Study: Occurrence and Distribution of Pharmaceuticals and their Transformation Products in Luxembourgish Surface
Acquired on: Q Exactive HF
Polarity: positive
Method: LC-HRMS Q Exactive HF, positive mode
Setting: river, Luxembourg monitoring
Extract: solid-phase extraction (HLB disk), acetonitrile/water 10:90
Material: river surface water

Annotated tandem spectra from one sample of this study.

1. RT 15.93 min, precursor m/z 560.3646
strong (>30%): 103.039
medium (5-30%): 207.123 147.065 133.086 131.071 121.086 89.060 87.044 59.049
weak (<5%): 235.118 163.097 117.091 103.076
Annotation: C25H54NO12+; most likely C25H50O12 as [M+NH4]+. No structure assigned. Class: Carboxylic acids and derivatives.
Chance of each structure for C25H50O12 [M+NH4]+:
COCCOCCOCCOCCOCCOCCOCCOCCOCCOCC(=O)OC(C)(C)C, p=0.50
not listed, p=0.50
Peak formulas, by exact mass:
59.049: C3H7O+
87.044: C4H7O2+
89.060: C4H9O2+
103.039: C4H7O3+
121.086: C5H13O3+
131.071: C6H11O3+
133.086: C6H13O3+
147.065: C6H11O4+
207.123: C9H19O5+

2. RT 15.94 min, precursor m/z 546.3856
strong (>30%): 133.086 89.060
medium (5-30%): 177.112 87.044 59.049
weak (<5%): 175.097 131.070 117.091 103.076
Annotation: C25H56NO11+; most likely C25H52O11 as [M+NH4]+. No structure assigned. Class: Organooxygen compounds.
Chance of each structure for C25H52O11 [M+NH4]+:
CC(CO)OCC(C)OCC(C)OCC(C)OCC(C)OCCOCCOCCOCCOCCO (in silico), p=0.11
CC(O)COC(C)COC(C)COC(C)COC(C)COCCOCCOCCOCCOCCO (in silico), p=0.05
not listed, p=0.84
Peak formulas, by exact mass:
59.049: C3H7O+
87.044: C4H7O2+
89.060: C4H9O2+
117.091: C6H13O2+
131.070: C6H11O3+
133.086: C6H13O3+
177.112: C8H17O4+

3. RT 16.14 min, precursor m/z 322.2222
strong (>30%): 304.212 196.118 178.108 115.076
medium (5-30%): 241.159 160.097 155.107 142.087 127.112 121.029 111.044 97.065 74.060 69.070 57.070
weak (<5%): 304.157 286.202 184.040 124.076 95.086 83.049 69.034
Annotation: C15H32NO6+; most likely C15H31NO6 as [M+H]+. No structure assigned. Class: Fatty Acyls.
Chance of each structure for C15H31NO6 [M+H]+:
CCCCCCCC(=O)N(C)CC(O)C(O)C(O)C(O)CO, p=0.44
not listed, p=0.56
Peak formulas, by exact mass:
57.070: C4H9+
69.034: C4H5O+
69.070: C5H9+
74.060: C3H8NO+
95.086: C7H11+
97.065: C6H9O+
111.044: C6H7O2+
115.076: C6H11O2+
121.029: C7H5O2+
124.076: C7H10NO+
127.112: C8H15O+
142.087: C7H12NO2+
155.107: C9H15O2+
160.097: C7H14NO3+
178.108: C7H16NO4+
196.118: C7H18NO5+
286.202: C15H28NO4+ (2 H2O lost)
304.212: C15H30NO5+ (H2O lost)

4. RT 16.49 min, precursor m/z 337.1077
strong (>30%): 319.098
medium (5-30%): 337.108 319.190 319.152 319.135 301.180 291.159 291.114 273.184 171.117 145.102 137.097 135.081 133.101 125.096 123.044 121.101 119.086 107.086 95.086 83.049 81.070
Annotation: Precursor ion composition C20H17O5+; no structure assigned.
Peak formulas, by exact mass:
81.070: C6H9+
83.049: C5H7O+
107.086: C8H11+
119.086: C9H11+
123.044: C7H7O2+
135.081: C9H11O+
319.098: C20H15O4+ (H2O lost)
337.108: precursor

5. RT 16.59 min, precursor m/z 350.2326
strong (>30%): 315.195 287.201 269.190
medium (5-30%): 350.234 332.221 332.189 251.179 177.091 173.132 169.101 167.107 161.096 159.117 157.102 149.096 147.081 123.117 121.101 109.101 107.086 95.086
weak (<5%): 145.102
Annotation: The ion is C20H32NO4+.
Peak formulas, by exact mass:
95.086: C7H11+
107.086: C8H11+
109.101: C8H13+
121.101: C9H13+
123.117: C9H15+
145.102: C11H13+
147.081: C10H11O+
149.096: C10H13O+
157.102: C12H13+
159.117: C12H15+
161.096: C11H13O+
167.107: C10H15O2+
169.101: C13H13+
173.132: C13H17+
177.091: C11H13O2+
251.179: C19H23+ (CH9NO4 lost)
269.190: C19H25O+ (CH7NO3 lost)
287.201: C19H27O2+ (CH5NO2 lost)
315.195: C20H27O3+ (H2O + NH3 lost)
332.221: C20H30NO3+ (H2O lost)
350.234: precursor

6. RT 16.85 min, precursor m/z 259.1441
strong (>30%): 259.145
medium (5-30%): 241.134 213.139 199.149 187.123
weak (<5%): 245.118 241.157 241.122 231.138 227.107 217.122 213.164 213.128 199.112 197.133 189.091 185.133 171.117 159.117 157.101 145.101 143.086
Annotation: C15H19N2O2+; most likely C15H18N2O2 as [M+H]+. No structure assigned.
Peak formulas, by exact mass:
143.086: C11H11+
145.101: C11H13+
157.101: C12H13+
159.117: C12H15+
171.117: C13H15+ (C2H4N2O2 lost)
185.133: C14H17+ (CH2N2O2 lost)
187.123: C12H15N2+ (C3H4O2 lost)
189.091: C12H13O2+ (C3H6N2 lost)
199.112: C14H15O+ (CH4N2O lost)
213.139: C14H17N2+ (CH2O2 lost)
217.122: C14H17O2+ (CH2N2 lost)
241.134: C15H17N2O+ (H2O lost)
259.145: precursor

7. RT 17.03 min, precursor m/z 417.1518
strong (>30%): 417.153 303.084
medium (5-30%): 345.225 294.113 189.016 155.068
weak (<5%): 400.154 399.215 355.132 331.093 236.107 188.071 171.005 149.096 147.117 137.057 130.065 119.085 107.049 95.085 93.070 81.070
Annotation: The ion is C20H26NaO8+.
Peak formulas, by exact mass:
107.049: C7H7O+
137.057: C6H10NaO2+
155.068: C6H12NaO3+
189.016: C8H6NaO4+
303.084: C14H16NaO6+
417.153: precursor

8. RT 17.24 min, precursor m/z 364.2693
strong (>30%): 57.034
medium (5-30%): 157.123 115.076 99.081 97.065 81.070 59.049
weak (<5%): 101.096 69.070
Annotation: C18H38NO6+; most likely C18H34O6 as [M+NH4]+. No structure assigned.
Peak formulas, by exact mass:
57.034: C3H5O+
59.049: C3H7O+
81.070: C6H9+
97.065: C6H9O+
99.081: C6H11O+
115.076: C6H11O2+
157.123: C9H17O2+

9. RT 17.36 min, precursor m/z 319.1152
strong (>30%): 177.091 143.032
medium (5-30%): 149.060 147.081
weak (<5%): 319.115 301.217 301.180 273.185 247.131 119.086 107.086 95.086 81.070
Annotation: C15H20NaO6+; most likely C15H20O6 as [M+Na]+. No structure assigned. Class: Benzodioxoles.
Peak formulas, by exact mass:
119.086: C9H11+
143.032: C4H8NaO4+
147.081: C10H11O+
149.060: C9H9O2+
177.091: C11H13O2+
319.115: precursor

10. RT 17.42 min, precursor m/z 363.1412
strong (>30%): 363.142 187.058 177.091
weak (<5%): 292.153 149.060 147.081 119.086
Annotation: C17H24NaO7+; most likely C17H24O7 as [M+Na]+. No structure assigned.
Peak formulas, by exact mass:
177.091: C11H13O2+
187.058: C6H12NaO5+
363.142: precursor

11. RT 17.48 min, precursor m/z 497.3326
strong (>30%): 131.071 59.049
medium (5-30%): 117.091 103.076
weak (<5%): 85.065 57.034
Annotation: The ion is C24H49O10+.
Peak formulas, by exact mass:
59.049: C3H7O+
103.076: C5H11O2+
117.091: C6H13O2+
131.071: C6H11O3+

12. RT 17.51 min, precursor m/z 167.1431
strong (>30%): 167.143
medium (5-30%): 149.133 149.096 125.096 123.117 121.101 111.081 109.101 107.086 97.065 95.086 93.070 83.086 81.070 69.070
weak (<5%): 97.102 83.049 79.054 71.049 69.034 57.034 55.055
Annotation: The ion is C11H19O+.
Peak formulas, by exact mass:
55.055: C4H7+
57.034: C3H5O+
69.034: C4H5O+ (C7H14 lost)
69.070: C5H9+ (C6H10O lost)
71.049: C4H7O+ (C7H12 lost)
79.054: C6H7+ (C5H12O lost)
81.070: C6H9+ (C5H10O lost)
83.049: C5H7O+ (C6H12 lost)
83.086: C6H11+ (C5H8O lost)
93.070: C7H9+ (C4H10O lost)
95.086: C7H11+ (C4H8O lost)
97.065: C6H9O+ (C5H10 lost)
97.102: C7H13+ (C4H6O lost)
107.086: C8H11+ (C3H8O lost)
109.101: C8H13+ (C3H6O lost)
111.081: C7H11O+ (C4H8 lost)
121.101: C9H13+ (C2H6O lost)
123.117: C9H15+ (C2H4O lost)
125.096: C8H13O+ (C3H6 lost)
149.133: C11H17+ (H2O lost)
167.143: precursor

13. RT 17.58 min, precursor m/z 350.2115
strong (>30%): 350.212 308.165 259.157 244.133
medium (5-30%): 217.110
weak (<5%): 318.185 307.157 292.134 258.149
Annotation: C23H28NO2+; most likely C23H27NO2 as [M+H]+. No structure assigned.
Peak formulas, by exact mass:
244.133: C15H18NO2+
259.157: C16H21NO2+•
308.165: C20H22NO2+ (C3H6 lost)
350.212: precursor

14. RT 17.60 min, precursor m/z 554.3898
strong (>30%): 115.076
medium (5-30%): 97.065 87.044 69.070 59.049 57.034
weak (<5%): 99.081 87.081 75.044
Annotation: C27H56NO10+; most likely C27H52O10 as [M+NH4]+. No structure assigned.
Chance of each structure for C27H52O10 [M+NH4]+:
CC(COCC1CO1)OCC(C)OCC(C)OCC(C)OCC(C)OCC(C)OCC(C)OCC1CO1, p=0.11
not listed, p=0.89
Peak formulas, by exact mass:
57.034: C3H5O+
59.049: C3H7O+
69.070: C5H9+
87.044: C4H7O2+
97.065: C6H9O+
99.081: C6H11O+
115.076: C6H11O2+

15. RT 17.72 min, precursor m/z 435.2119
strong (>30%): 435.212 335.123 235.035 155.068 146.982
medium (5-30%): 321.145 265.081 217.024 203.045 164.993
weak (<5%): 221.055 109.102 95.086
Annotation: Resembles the [M+Na]+ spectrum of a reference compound (CCCCOCCOP(=O)(OCCOCCCC)OCCOCCC(C)O, m/z 437.2275); the precursor differs by -H2. Likely C18H37O8P, observed as [M+Na]+. Probably two fewer hydrogens (one more ring or double bond); the site is not known. The formula is firmer than the structure.
Peak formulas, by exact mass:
146.982: C2H5NaO4P+
155.068: C6H12NaO3+
164.993: C2H7NaO5P+
203.045: C6H13NaO4P+
217.024: C6H11NaO5P+
221.055: C6H15NaO5P+
235.035: C6H13NaO6P+
321.145: C12H27NaO6P+
335.123: C12H25NaO7P+
435.212: precursor

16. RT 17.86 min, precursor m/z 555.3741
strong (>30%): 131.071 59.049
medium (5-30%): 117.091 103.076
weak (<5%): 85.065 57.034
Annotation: The ion is C27H55O11+.
Peak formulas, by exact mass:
59.049: C3H7O+
103.076: C5H11O2+
117.091: C6H13O2+
131.071: C6H11O3+

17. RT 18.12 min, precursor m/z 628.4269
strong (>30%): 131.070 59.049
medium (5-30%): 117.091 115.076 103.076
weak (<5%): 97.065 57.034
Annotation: C30H62NO12+; most likely C30H58O12 as [M+NH4]+. No structure assigned.
Peak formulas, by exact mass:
59.049: C3H7O+
103.076: C5H11O2+
115.076: C6H11O2+
117.091: C6H13O2+
131.070: C6H11O3+

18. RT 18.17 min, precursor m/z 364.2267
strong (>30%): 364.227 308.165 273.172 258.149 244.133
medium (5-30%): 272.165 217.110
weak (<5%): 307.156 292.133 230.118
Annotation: C24H30NO2+; most likely C24H29NO2 as [M+H]+. No structure assigned.
Peak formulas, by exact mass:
217.110: C13H15NO2+•
244.133: C15H18NO2+
258.149: C16H20NO2+
272.165: C17H22NO2+ (C7H8 lost)
273.172: C17H23NO2+•
308.165: C20H22NO2+ (C4H8 lost)
364.227: precursor

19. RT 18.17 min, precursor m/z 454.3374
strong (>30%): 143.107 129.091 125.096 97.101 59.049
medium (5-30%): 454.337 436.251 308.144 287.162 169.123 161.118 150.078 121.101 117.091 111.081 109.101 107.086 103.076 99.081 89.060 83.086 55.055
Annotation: C22H48NO8+; most likely C22H44O8 as [M+NH4]+. No structure assigned.
Peak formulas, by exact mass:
55.055: C4H7+
59.049: C3H7O+
83.086: C6H11+
89.060: C4H9O2+
97.101: C7H13+
99.081: C6H11O+
103.076: C5H11O2+
107.086: C8H11+
109.101: C8H13+
111.081: C7H11O+
117.091: C6H13O2+
121.101: C9H13+
125.096: C8H13O+
129.091: C7H13O2+
143.107: C8H15O2+
161.118: C8H17O3+
169.123: C10H17O2+
454.337: precursor

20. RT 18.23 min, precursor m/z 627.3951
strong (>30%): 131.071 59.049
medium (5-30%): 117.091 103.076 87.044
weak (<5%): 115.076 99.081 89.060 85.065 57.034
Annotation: The ion is C30H59O13+.
Peak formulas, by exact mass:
59.049: C3H7O+
87.044: C4H7O2+
103.076: C5H11O2+
117.091: C6H13O2+
131.071: C6H11O3+
